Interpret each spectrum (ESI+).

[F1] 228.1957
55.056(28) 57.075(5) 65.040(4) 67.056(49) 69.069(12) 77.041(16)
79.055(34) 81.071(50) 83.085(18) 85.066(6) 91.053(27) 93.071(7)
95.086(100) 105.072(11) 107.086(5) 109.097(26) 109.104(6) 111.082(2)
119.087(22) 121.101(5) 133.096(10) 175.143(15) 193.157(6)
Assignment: Level 3: related to the [M+H]+ ion of gabapentin, NCC1(CC(=O)O)CCCCC1, with +C4H8 (+56.0626 Da). So [M+H]+ of C13H25NO2. The scaffold is a hypothesis. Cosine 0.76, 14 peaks. Eluted at 304 s.
Peaks:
55.056: C4H7+
65.040: C5H5+
67.056: C5H7+
69.069: C5H9+
79.055: C6H7+
81.071: C6H9+
83.085: C6H11+
93.071: C7H9+
95.086: C7H11+
107.086: C8H11+
111.082: C7H11O+
119.087: C9H11+
121.101: C9H13+
193.157: C13H21O+ (H2O + NH3 lost)

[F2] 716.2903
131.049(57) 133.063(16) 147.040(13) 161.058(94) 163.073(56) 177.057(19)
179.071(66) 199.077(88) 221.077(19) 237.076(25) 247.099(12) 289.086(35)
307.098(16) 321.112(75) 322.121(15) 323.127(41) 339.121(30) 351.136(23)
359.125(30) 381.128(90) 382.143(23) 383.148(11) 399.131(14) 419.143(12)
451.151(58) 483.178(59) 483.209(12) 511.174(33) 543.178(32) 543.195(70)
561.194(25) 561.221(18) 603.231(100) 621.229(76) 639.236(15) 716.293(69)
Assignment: No confident match or formula. Eluted at 276 s.

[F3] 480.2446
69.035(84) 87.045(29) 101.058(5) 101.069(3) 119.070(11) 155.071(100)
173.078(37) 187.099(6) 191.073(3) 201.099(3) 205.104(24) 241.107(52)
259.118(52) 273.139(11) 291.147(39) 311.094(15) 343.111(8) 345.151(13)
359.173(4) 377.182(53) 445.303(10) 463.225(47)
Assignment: Likely formula C21H34O11 ([M+NH4]+, ion C21H38NO11+). Eluted at 283 s.
Peaks:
69.035: C4H5O+
87.045: C4H7O2+
119.070: C5H11O3+
155.071: C8H11O3+
241.107: C12H17O5+
259.118: C12H19O6+
291.147: C13H23O7+
359.173: C17H27O8+
377.182: C17H29O9+
Structure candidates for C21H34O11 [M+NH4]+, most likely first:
COC(=O)CC(C)OC(=O)CC(C)OC(=O)CC(C)OC(=O)CC(C)OC(=O)CC(C)O (in silico), p=20%
something else, p=80%

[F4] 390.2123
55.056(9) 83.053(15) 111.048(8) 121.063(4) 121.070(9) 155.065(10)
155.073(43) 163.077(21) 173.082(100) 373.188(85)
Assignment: Composition C18H32NO8+; not identified further. Eluted at 282 s.
Peaks:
163.077: C10H11O2+
173.082: C8H13O4+
373.188: C18H29O8+ (NH3 lost)

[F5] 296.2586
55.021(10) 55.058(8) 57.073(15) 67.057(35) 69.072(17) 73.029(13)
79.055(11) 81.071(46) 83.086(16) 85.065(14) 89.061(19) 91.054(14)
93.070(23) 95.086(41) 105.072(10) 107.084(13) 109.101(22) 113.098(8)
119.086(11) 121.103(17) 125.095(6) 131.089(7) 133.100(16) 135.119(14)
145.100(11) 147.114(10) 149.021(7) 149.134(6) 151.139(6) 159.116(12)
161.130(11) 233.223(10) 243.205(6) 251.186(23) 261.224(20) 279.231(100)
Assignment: Composition C18H34NO2+; not identified further. Eluted at 301 s.
Peaks:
73.029: C3H5O2+
79.055: C6H7+
81.071: C6H9+
83.086: C6H11+
85.065: C5H9O+
91.054: C7H7+
93.070: C7H9+
95.086: C7H11+
109.101: C8H13+
113.098: C7H13O+
119.086: C9H11+
121.103: C9H13+
125.095: C8H13O+
133.100: C10H13+
149.134: C11H17+
159.116: C12H15+
279.231: C18H31O2+ (NH3 lost)

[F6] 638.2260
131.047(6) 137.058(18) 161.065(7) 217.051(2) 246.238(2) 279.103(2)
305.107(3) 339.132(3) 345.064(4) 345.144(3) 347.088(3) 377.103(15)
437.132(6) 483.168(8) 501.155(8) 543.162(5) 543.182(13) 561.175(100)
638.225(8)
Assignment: No annotation. Eluted at 291 s.

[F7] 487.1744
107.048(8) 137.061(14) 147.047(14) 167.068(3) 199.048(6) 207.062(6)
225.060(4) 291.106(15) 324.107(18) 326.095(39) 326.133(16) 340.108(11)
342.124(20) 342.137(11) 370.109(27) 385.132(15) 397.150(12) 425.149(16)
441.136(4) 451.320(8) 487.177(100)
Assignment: Unknown. Eluted at 302 s.

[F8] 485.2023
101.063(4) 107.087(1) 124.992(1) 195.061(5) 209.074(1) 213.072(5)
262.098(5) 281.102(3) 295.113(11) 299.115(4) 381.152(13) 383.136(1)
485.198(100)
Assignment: Likely formula C21H34O11 ([M+Na]+, ion C21H34NaO11+). Eluted at 280 s.
Peaks:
107.087: C8H11+
195.061: C8H12NaO4+
295.113: C13H20NaO6+
299.115: C14H19O7+
383.136: C18H23O9+
485.198: precursor
Structure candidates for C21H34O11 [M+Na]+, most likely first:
COC(=O)CC(C)OC(=O)CC(C)OC(=O)CC(C)OC(=O)CC(C)OC(=O)CC(C)O (in silico), p=23%
something else, p=77%

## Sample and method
Source given for the study: unidentified soil organisms
Acquired on: TripleTOF 5600
Study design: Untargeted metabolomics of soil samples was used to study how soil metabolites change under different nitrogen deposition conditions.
Method: positive mode, TripleTOF 5600
Material: soil
Study: Nitrogen deposition soil samples
Repository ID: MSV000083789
